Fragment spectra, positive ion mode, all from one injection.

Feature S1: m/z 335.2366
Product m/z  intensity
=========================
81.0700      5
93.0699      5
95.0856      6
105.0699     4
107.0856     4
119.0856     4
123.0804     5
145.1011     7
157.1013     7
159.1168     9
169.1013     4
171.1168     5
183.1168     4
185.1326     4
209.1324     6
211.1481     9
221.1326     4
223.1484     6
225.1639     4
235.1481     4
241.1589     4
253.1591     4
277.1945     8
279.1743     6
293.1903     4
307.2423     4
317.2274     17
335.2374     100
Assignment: Ion formula C24H31O+; adduct and structure open. RT = 4.9 min.
Fragment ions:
- 81.0700 C6H9+
- 93.0699 C7H9+
- 95.0856 C7H11+
- 105.0699 C8H9+
- 107.0856 C8H11+
- 119.0856 C9H11+
- 123.0804 C8H11O+
- 145.1011 C11H13+
- 157.1013 C12H13+
- 159.1168 C12H15+
- 169.1013 C13H13+
- 171.1168 C13H15+
- 183.1168 C14H15+
- 185.1326 C14H17+
- 209.1324 C16H17+
- 211.1481 C16H19+
- 221.1326 C17H17+
- 223.1484 C17H19+
- 225.1639 C17H21+
- 235.1481 C18H19+
- 241.1589 C17H21O+
- 253.1591 C18H21O+
- 277.1945 C21H25+
- 279.1743 C20H23O+
- 293.1903 C21H25O+
- 307.2423 C23H31+
- 317.2274 C24H29+
- 335.2374 C24H31O+ (precursor)

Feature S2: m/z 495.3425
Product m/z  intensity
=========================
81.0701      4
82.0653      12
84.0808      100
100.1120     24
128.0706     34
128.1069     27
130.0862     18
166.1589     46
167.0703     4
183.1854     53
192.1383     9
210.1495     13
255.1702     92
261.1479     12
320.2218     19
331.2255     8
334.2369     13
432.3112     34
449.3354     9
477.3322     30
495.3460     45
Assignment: Ion formula C27H47N2O6+; adduct and structure open. Likely class: Carboxylic acids and derivatives. RT = 5.1 min.
Fragment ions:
- 81.0701 C6H9+
- 82.0653 C5H8N+
- 84.0808 C5H10N+
- 100.1120 C6H14N+
- 128.0706 C6H10NO2+
- 128.1069 C7H14NO+
- 130.0862 C6H12NO2+
- 166.1589 C11H20N+
- 167.0703 C9H11O3+
- 183.1854 C11H23N2+
- 192.1383 C12H18NO+
- 210.1495 C12H20NO2+
- 255.1702 C13H23N2O3+
- 261.1479 C16H21O3+
- 320.2218 C19H30NO3+
- 331.2255 C21H31O3+
- 334.2369 C20H32NO3+
- 432.3112 C26H42NO4+
- 449.3354 C26H45N2O4+
- 477.3322 C27H45N2O5+
- 495.3460 C27H47N2O6+ (precursor)

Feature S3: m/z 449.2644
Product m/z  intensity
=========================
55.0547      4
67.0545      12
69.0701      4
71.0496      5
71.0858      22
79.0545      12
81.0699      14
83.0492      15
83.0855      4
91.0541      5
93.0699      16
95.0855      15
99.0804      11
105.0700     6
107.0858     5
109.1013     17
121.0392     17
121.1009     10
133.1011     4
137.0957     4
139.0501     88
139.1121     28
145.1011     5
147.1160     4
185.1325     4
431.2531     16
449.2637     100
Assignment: Formula C24H36N2O6 ([M+H]+), rings plus double bonds: 8. No structure assigned. RT = 4.8 min.
Fragment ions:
- 55.0547 C4H7+
- 67.0545 C5H7+
- 69.0701 C5H9+
- 71.0496 C4H7O+
- 71.0858 C5H11+
- 79.0545 C6H7+
- 81.0699 C6H9+
- 83.0492 C5H7O+
- 83.0855 C6H11+
- 91.0541 C7H7+
- 93.0699 C7H9+
- 95.0855 C7H11+
- 99.0804 C6H11O+
- 105.0700 C8H9+
- 107.0858 C8H11+
- 109.1013 C8H13+
- 121.0392 C6H5N2O+
- 121.1009 C9H13+
- 133.1011 C10H13+
- 137.0957 C9H13O+
- 139.0501 C6H7N2O2+
- 139.1121 C9H15O+
- 145.1011 C11H13+
- 147.1160 C11H15+
- 185.1325 C14H17+
- 431.2531 C24H35N2O5+
- 449.2637 C24H37N2O6+ (precursor)

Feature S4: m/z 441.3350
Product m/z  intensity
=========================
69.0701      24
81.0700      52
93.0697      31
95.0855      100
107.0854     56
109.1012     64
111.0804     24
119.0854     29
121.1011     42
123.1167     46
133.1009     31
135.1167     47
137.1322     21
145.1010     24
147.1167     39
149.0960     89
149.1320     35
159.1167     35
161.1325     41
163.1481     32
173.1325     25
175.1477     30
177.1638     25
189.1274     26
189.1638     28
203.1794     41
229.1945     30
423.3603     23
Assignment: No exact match. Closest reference: Trametenolic acid, CC(C)=CCCC(C(=O)O)C1CCC2(C)C3=C(CCC12C)C1(C)CCC(O)C(C)(C)C1CC3 ([M+H-H2O]+ 439.3571), shifted by +1.9793 (+O -CH2). Ion formula C29H45O3+. Treat the relationship as a lead only. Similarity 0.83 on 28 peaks. RT = 5.5 min.
Fragment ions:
- 69.0701 C5H9+
- 81.0700 C6H9+
- 93.0697 C7H9+
- 95.0855 C7H11+
- 107.0854 C8H11+
- 109.1012 C8H13+
- 111.0804 C7H11O+
- 119.0854 C9H11+
- 121.1011 C9H13+
- 123.1167 C9H15+
- 133.1009 C10H13+
- 135.1167 C10H15+
- 137.1322 C10H17+
- 145.1010 C11H13+
- 147.1167 C11H15+
- 149.0960 C10H13O+
- 149.1320 C11H17+
- 159.1167 C12H15+
- 161.1325 C12H17+
- 173.1325 C13H17+
- 175.1477 C13H19+
- 189.1274 C13H17O+
- 189.1638 C14H21+
- 203.1794 C15H23+

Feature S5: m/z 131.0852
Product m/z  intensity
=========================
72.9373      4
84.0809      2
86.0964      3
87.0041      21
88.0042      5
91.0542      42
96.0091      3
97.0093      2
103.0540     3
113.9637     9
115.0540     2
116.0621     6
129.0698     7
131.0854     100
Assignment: Ion formula C10H11+; adduct and structure open. RT = 5.3 min.
Fragment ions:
- 91.0542 C7H7+
- 103.0540 C8H7+
- 115.0540 C9H7+
- 116.0621 C9H8+•
- 131.0854 C10H11+ (precursor)

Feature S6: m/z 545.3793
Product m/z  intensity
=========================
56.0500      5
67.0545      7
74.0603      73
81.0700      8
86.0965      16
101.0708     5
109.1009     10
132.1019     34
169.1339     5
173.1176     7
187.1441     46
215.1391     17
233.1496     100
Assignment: Ion formula C28H53N2O8+; adduct and structure open. RT = 4.7 min.
Fragment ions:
- 56.0500 C3H6N+
- 67.0545 C5H7+
- 74.0603 C3H8NO+
- 81.0700 C6H9+
- 86.0965 C5H12N+
- 101.0708 C4H9N2O+
- 109.1009 C8H13+
- 132.1019 C6H14NO2+
- 169.1339 C9H17N2O+
- 173.1176 C9H17O3+
- 187.1441 C9H19N2O2+
- 215.1391 C10H19N2O3+
- 233.1496 C10H21N2O4+

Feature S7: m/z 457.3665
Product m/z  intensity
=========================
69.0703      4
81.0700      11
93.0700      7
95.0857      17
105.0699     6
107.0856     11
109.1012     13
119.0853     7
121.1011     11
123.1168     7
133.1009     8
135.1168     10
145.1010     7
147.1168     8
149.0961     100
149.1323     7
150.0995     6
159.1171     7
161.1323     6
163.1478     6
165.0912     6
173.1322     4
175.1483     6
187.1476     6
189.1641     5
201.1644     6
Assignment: Ion formula C30H49O3+; adduct and structure open. Likely class: Prenol lipids. RT = 4.8 min.
Fragment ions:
- 69.0703 C5H9+
- 81.0700 C6H9+
- 93.0700 C7H9+
- 95.0857 C7H11+
- 105.0699 C8H9+
- 107.0856 C8H11+
- 109.1012 C8H13+
- 119.0853 C9H11+
- 121.1011 C9H13+
- 123.1168 C9H15+
- 133.1009 C10H13+
- 135.1168 C10H15+
- 145.1010 C11H13+
- 147.1168 C11H15+
- 149.0961 C10H13O+
- 149.1323 C11H17+
- 159.1171 C12H15+
- 161.1323 C12H17+
- 163.1478 C12H19+
- 165.0912 C10H13O2+
- 173.1322 C13H17+
- 175.1483 C13H19+
- 187.1476 C14H19+
- 189.1641 C14H21+
- 201.1644 C15H21+

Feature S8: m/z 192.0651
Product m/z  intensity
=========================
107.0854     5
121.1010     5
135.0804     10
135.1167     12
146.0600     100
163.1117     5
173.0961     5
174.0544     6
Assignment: Ion C10H10NO3+, likely [M+H]+ of C10H9NO3; structure open. RT = 5.5 min.
Fragment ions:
- 146.0600 C9H8NO+
- 174.0544 C10H8NO2+

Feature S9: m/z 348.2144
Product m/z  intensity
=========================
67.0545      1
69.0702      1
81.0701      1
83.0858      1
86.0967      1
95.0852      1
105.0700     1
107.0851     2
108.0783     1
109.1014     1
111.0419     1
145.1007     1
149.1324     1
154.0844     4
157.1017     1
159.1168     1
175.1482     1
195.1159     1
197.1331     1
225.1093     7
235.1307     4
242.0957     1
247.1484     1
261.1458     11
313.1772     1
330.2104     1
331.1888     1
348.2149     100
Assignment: Ion formula C18H31NNaO4+; adduct and structure open. This ion alone may not settle the call. RT = 4.5 min.
Fragment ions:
- 67.0545 C5H7+
- 69.0702 C5H9+
- 81.0701 C6H9+
- 83.0858 C6H11+
- 86.0967 C5H12N+
- 95.0852 C7H11+
- 105.0700 C8H9+
- 107.0851 C8H11+
- 108.0783 C5H11NNa+
- 109.1014 C8H13+
- 111.0419 C4H8NaO2+
- 145.1007 C11H13+
- 149.1324 C11H17+
- 154.0844 C6H13NNaO2+
- 157.1017 C12H13+
- 159.1168 C12H15+
- 175.1482 C13H19+
- 195.1159 C15H15+
- 197.1331 C15H17+
- 225.1093 C10H18NaO4+
- 235.1307 C12H20NaO3+
- 261.1458 C14H22NaO3+
- 331.1888 C18H28NaO4+
- 348.2149 C18H31NNaO4+ (precursor)

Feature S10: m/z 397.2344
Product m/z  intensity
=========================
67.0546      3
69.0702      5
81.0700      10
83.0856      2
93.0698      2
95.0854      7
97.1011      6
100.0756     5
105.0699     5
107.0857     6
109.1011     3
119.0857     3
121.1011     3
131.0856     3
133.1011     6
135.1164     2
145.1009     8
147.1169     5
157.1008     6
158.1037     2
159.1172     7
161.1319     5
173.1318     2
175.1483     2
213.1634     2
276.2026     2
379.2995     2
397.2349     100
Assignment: Ion C23H34NaO4+, likely [M+Na]+ of C23H34O4; structure open. Likely class: Steroids and steroid derivatives. RT = 5.2 min.
Candidates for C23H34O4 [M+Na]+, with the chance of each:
- 0.22 Androstenediol diacetate, CC(=O)OC1CCC2(C)C(=CCC3C2CCC2(C)C(OC(C)=O)CCC32)C1
- 0.04 CC(=O)OC1CCC2C3CC(OC(C)=O)C45CC4CCC5(C)C3CCC12C
- 0.03 21-acetoxypregnenolone, CC(=O)OCC(=O)C1CCC2C3CC=C4CC(O)CCC4(C)C3CCC12C
- 0.71 not listed
Fragment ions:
- 67.0546 C5H7+
- 69.0702 C5H9+
- 81.0700 C6H9+
- 83.0856 C6H11+
- 93.0698 C7H9+
- 95.0854 C7H11+
- 97.1011 C7H13+
- 105.0699 C8H9+
- 107.0857 C8H11+
- 109.1011 C8H13+
- 119.0857 C9H11+
- 121.1011 C9H13+
- 131.0856 C10H11+
- 133.1011 C10H13+
- 135.1164 C10H15+
- 145.1009 C11H13+
- 147.1169 C11H15+
- 157.1008 C12H13+
- 159.1172 C12H15+
- 161.1319 C12H17+
- 173.1318 C13H17+
- 175.1483 C13H19+
- 213.1634 C16H21+
- 397.2349 C23H34NaO4+ (precursor)

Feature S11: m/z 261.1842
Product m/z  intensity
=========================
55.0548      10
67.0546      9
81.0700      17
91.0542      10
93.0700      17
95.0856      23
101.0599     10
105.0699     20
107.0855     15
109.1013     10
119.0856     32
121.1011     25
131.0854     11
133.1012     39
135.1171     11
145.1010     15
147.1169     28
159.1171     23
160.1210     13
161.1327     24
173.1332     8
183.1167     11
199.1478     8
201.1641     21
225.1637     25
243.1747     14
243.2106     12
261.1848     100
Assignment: Ion formula C17H25O2+; adduct and structure open. RT = 4.9 min.
Fragment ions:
- 55.0548 C4H7+
- 67.0546 C5H7+
- 81.0700 C6H9+
- 91.0542 C7H7+
- 93.0700 C7H9+
- 95.0856 C7H11+
- 101.0599 C5H9O2+
- 105.0699 C8H9+
- 107.0855 C8H11+
- 109.1013 C8H13+
- 119.0856 C9H11+
- 121.1011 C9H13+
- 131.0854 C10H11+
- 133.1012 C10H13+
- 135.1171 C10H15+
- 145.1010 C11H13+
- 147.1169 C11H15+
- 159.1171 C12H15+
- 161.1327 C12H17+
- 173.1332 C13H17+
- 183.1167 C14H15+
- 199.1478 C15H19+
- 201.1641 C15H21+
- 225.1637 C17H21+
- 243.1747 C17H23O+
- 261.1848 C17H25O2+ (precursor)

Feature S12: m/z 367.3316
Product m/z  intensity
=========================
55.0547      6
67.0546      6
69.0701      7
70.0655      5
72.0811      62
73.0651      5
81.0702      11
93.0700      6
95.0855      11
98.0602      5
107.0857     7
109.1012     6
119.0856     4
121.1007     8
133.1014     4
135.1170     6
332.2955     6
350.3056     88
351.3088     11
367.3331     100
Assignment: Ion formula C22H43N2O2+; adduct and structure open. RT = 4.9 min.
Fragment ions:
- 55.0547 C4H7+
- 67.0546 C5H7+
- 69.0701 C5H9+
- 70.0655 C4H8N+
- 72.0811 C4H10N+
- 73.0651 C4H9O+
- 81.0702 C6H9+
- 93.0700 C7H9+
- 95.0855 C7H11+
- 98.0602 C5H8NO+
- 107.0857 C8H11+
- 109.1012 C8H13+
- 119.0856 C9H11+
- 121.1007 C9H13+
- 133.1014 C10H13+
- 135.1170 C10H15+
- 332.2955 C22H38NO+
- 350.3056 C22H40NO2+
- 367.3331 C22H43N2O2+ (precursor)

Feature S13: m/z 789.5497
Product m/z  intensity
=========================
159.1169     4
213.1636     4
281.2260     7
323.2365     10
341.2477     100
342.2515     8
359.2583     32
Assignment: Ion formula C46H77O10+; adduct and structure open. Likely class: Steroids and steroid derivatives. RT = 4.6 min.
Candidates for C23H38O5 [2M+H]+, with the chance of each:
- 0.30 Norcholic acid, CC(CC(=O)O)C1CCC2C3C(O)CC4CC(O)CCC4(C)C3CC(O)C12C
- 0.16 Noravicholic acid, CC(CC(=O)O)C1C(O)CC2C3C(O)CC4CC(O)CCC4(C)C3CCC21C
- 0.54 not listed
Fragment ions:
- 159.1169 C12H15+
- 213.1636 C16H21+
- 281.2260 C21H29+
- 323.2365 C23H31O+
- 341.2477 C23H33O2+
- 359.2583 C23H35O3+

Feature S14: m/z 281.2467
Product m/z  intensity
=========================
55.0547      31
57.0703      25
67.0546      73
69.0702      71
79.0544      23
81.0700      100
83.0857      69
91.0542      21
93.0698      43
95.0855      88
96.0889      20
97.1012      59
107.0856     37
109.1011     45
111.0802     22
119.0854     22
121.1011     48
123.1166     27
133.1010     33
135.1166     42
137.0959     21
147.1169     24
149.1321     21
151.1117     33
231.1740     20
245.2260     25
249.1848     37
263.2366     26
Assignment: Level 3: C18H32O2 | [M+H]+ | FA 18:2 or isomer. RT = 5.2 min.
Fragment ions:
- 55.0547 C4H7+
- 57.0703 C4H9+
- 67.0546 C5H7+
- 69.0702 C5H9+
- 79.0544 C6H7+
- 81.0700 C6H9+
- 83.0857 C6H11+
- 91.0542 C7H7+
- 93.0698 C7H9+
- 95.0855 C7H11+
- 97.1012 C7H13+
- 107.0856 C8H11+
- 109.1011 C8H13+
- 111.0802 C7H11O+
- 119.0854 C9H11+
- 121.1011 C9H13+
- 123.1166 C9H15+
- 133.1010 C10H13+
- 135.1166 C10H15+
- 137.0959 C9H13O+
- 147.1169 C11H15+
- 149.1321 C11H17+

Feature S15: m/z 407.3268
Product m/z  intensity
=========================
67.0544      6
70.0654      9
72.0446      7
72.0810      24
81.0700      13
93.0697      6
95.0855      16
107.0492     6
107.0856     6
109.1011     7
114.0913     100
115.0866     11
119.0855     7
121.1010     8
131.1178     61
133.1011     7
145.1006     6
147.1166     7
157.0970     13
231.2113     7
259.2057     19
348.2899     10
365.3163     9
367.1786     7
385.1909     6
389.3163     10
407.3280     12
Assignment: Ion C24H43N2O3+, likely [M+H]+ of C24H42N2O3; structure open. RT = 5.2 min.
Fragment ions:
- 67.0544 C5H7+
- 70.0654 C4H8N+
- 72.0446 C3H6NO+
- 72.0810 C4H10N+
- 81.0700 C6H9+
- 93.0697 C7H9+
- 95.0855 C7H11+
- 107.0492 C7H7O+
- 107.0856 C8H11+
- 109.1011 C8H13+
- 114.0913 C6H12NO+
- 115.0866 C5H11N2O+
- 119.0855 C9H11+
- 121.1010 C9H13+
- 131.1178 C6H15N2O+
- 133.1011 C10H13+
- 145.1006 C11H13+
- 147.1166 C11H15+
- 157.0970 C7H13N2O2+
- 231.2113 C17H27+
- 259.2057 C18H27O+
- 348.2899 C22H38NO2+
- 365.3163 C22H41N2O2+
- 389.3163 C24H41N2O2+
- 407.3280 C24H43N2O3+ (precursor)

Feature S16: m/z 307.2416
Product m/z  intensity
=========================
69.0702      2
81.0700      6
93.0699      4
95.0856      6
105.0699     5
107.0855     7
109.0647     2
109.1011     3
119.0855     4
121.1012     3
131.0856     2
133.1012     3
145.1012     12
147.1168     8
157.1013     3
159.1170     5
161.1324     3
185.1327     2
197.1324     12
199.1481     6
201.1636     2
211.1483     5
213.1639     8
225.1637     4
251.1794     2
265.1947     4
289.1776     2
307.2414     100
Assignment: Ion formula C23H31+; adduct and structure open. This ion alone may not settle the call. RT = 4.6 min.
Fragment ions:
- 69.0702 C5H9+
- 81.0700 C6H9+
- 93.0699 C7H9+
- 95.0856 C7H11+
- 105.0699 C8H9+
- 107.0855 C8H11+
- 109.1011 C8H13+
- 119.0855 C9H11+
- 121.1012 C9H13+
- 131.0856 C10H11+
- 133.1012 C10H13+
- 145.1012 C11H13+
- 147.1168 C11H15+
- 157.1013 C12H13+
- 159.1170 C12H15+
- 161.1324 C12H17+
- 185.1327 C14H17+
- 197.1324 C15H17+
- 199.1481 C15H19+
- 201.1636 C15H21+
- 211.1483 C16H19+
- 213.1639 C16H21+
- 225.1637 C17H21+
- 251.1794 C19H23+
- 265.1947 C20H25+
- 307.2414 C23H31+ (precursor)

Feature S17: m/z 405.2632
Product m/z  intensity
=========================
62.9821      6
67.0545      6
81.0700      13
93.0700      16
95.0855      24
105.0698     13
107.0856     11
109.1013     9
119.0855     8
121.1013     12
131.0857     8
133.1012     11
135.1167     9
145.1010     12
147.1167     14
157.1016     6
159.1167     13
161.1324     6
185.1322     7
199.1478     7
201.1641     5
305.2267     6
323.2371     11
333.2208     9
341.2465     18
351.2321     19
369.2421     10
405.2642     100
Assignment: Ion formula C24H37O5+; adduct and structure open. Likely class: Steroids and steroid derivatives. RT = 4.9 min.
Fragment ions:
- 67.0545 C5H7+
- 81.0700 C6H9+
- 93.0700 C7H9+
- 95.0855 C7H11+
- 105.0698 C8H9+
- 107.0856 C8H11+
- 109.1013 C8H13+
- 119.0855 C9H11+
- 121.1013 C9H13+
- 131.0857 C10H11+
- 133.1012 C10H13+
- 135.1167 C10H15+
- 145.1010 C11H13+
- 147.1167 C11H15+
- 157.1016 C12H13+
- 159.1167 C12H15+
- 161.1324 C12H17+
- 185.1322 C14H17+
- 199.1478 C15H19+
- 201.1641 C15H21+
- 305.2267 C23H29+
- 323.2371 C23H31O+
- 333.2208 C24H29O+
- 341.2465 C23H33O2+
- 351.2321 C24H31O2+
- 369.2421 C24H33O3+
- 405.2642 C24H37O5+ (precursor)

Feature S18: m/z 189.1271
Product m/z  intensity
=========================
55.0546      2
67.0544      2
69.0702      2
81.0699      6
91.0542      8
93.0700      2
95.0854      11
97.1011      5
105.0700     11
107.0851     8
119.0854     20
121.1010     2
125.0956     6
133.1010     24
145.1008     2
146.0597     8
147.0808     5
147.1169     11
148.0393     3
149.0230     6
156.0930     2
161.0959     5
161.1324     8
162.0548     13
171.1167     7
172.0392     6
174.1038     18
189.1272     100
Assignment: Ion formula C13H17O+; adduct and structure open. RT = 5.1 min.
Fragment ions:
- 55.0546 C4H7+
- 67.0544 C5H7+
- 69.0702 C5H9+
- 81.0699 C6H9+
- 91.0542 C7H7+
- 93.0700 C7H9+
- 95.0854 C7H11+
- 97.1011 C7H13+
- 105.0700 C8H9+
- 107.0851 C8H11+
- 119.0854 C9H11+
- 121.1010 C9H13+
- 125.0956 C8H13O+
- 133.1010 C10H13+
- 145.1008 C11H13+
- 147.0808 C10H11O+
- 147.1169 C11H15+
- 161.0959 C11H13O+
- 161.1324 C12H17+
- 171.1167 C13H15+
- 174.1038 C12H14O+•
- 189.1272 C13H17O+ (precursor)

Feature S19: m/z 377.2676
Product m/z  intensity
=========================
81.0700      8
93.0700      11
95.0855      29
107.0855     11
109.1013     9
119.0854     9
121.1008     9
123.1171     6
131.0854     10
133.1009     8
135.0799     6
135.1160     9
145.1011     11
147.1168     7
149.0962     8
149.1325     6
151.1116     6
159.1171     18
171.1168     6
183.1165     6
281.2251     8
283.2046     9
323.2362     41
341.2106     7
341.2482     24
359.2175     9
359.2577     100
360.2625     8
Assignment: Ion formula C23H37O4+; adduct and structure open. RT = 5.1 min.
Fragment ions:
- 81.0700 C6H9+
- 93.0700 C7H9+
- 95.0855 C7H11+
- 107.0855 C8H11+
- 109.1013 C8H13+
- 119.0854 C9H11+
- 121.1008 C9H13+
- 123.1171 C9H15+
- 131.0854 C10H11+
- 133.1009 C10H13+
- 135.0799 C9H11O+
- 135.1160 C10H15+
- 145.1011 C11H13+
- 147.1168 C11H15+
- 149.0962 C10H13O+
- 149.1325 C11H17+
- 151.1116 C10H15O+
- 159.1171 C12H15+
- 171.1168 C13H15+
- 183.1165 C14H15+
- 281.2251 C21H29+
- 283.2046 C20H27O+
- 323.2362 C23H31O+
- 341.2482 C23H33O2+
- 359.2577 C23H35O3+

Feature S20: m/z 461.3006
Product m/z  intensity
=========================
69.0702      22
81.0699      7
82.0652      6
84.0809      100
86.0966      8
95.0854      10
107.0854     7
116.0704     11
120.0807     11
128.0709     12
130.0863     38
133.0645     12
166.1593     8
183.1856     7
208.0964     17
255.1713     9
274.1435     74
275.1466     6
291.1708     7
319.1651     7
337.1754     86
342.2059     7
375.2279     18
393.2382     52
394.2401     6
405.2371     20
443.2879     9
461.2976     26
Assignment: Ion C26H41N2O5+, likely [M+H]+ of C26H40N2O5; structure open. RT = 4.7 min.
Fragment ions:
- 69.0702 C5H9+
- 81.0699 C6H9+
- 82.0652 C5H8N+
- 84.0809 C5H10N+
- 86.0966 C5H12N+
- 95.0854 C7H11+
- 107.0854 C8H11+
- 116.0704 C5H10NO2+
- 120.0807 C8H10N+
- 128.0709 C6H10NO2+
- 130.0863 C6H12NO2+
- 133.0645 C9H9O+
- 166.1593 C11H20N+
- 183.1856 C11H23N2+
- 208.0964 C11H14NO3+
- 274.1435 C16H20NO3+
- 291.1708 C16H23N2O3+
- 319.1651 C17H23N2O4+
- 337.1754 C17H25N2O5+
- 342.2059 C21H28NO3+
- 375.2279 C21H31N2O4+
- 393.2382 C21H33N2O5+
- 405.2371 C22H33N2O5+
- 461.2976 C26H41N2O5+ (precursor)

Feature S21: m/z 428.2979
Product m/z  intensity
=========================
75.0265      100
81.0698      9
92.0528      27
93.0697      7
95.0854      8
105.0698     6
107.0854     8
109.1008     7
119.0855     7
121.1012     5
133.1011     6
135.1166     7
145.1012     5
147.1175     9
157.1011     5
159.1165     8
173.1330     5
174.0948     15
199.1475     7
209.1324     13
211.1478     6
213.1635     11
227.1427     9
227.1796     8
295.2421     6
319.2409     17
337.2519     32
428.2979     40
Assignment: Best ion formula, uncertain: C27H42NOS+. RT = 5.1 min.
Candidates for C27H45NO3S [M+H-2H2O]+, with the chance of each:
- 0.19 CSCCNC(=O)CCC(C)C1CCC2C3C=CC4CC(O)CCC4(C)C3CC(O)C12C (in silico)
- 0.81 not listed
Fragment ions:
- 75.0265 C3H7S+
- 81.0698 C6H9+
- 92.0528 C3H10NS+
- 93.0697 C7H9+
- 95.0854 C7H11+
- 105.0698 C8H9+
- 107.0854 C8H11+
- 109.1008 C8H13+
- 119.0855 C9H11+
- 121.1012 C9H13+
- 133.1011 C10H13+
- 135.1166 C10H15+
- 145.1012 C11H13+
- 147.1175 C11H15+
- 157.1011 C12H13+
- 159.1165 C12H15+
- 173.1330 C13H17+
- 174.0948 C8H16NOS+
- 199.1475 C15H19+
- 209.1324 C16H17+
- 211.1478 C16H19+
- 213.1635 C16H21+
- 227.1427 C16H19O+
- 227.1796 C17H23+
- 295.2421 C22H31+
- 319.2409 C24H31+
- 337.2519 C24H33O+
- 428.2979 C27H42NOS+ (precursor)

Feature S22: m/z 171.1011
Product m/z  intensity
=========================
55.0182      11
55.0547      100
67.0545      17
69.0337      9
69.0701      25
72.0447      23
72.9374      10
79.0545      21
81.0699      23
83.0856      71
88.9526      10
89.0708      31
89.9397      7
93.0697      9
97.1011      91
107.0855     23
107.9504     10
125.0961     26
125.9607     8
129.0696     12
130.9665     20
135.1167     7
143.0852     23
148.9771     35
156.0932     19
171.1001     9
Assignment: Ion formula C9H15O3+; adduct and structure open. RT = 5.4 min.
Fragment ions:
- 55.0182 C3H3O+
- 55.0547 C4H7+
- 67.0545 C5H7+
- 69.0337 C4H5O+
- 69.0701 C5H9+
- 79.0545 C6H7+
- 81.0699 C6H9+
- 83.0856 C6H11+
- 93.0697 C7H9+
- 97.1011 C7H13+
- 107.0855 C8H11+
- 125.0961 C8H13O+
- 171.1001 C9H15O3+ (precursor)

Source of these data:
Sample origin: Homo sapiens
MS platform: Q Exactive
Preparation in this study: Fecal samples resuspended in 5 or 50 percent ACN or MeOH; Q Exactive LC-MS/MS.
Material: feces
Extract: 5% acetonitrile
Study: Fecal characterization test dataset
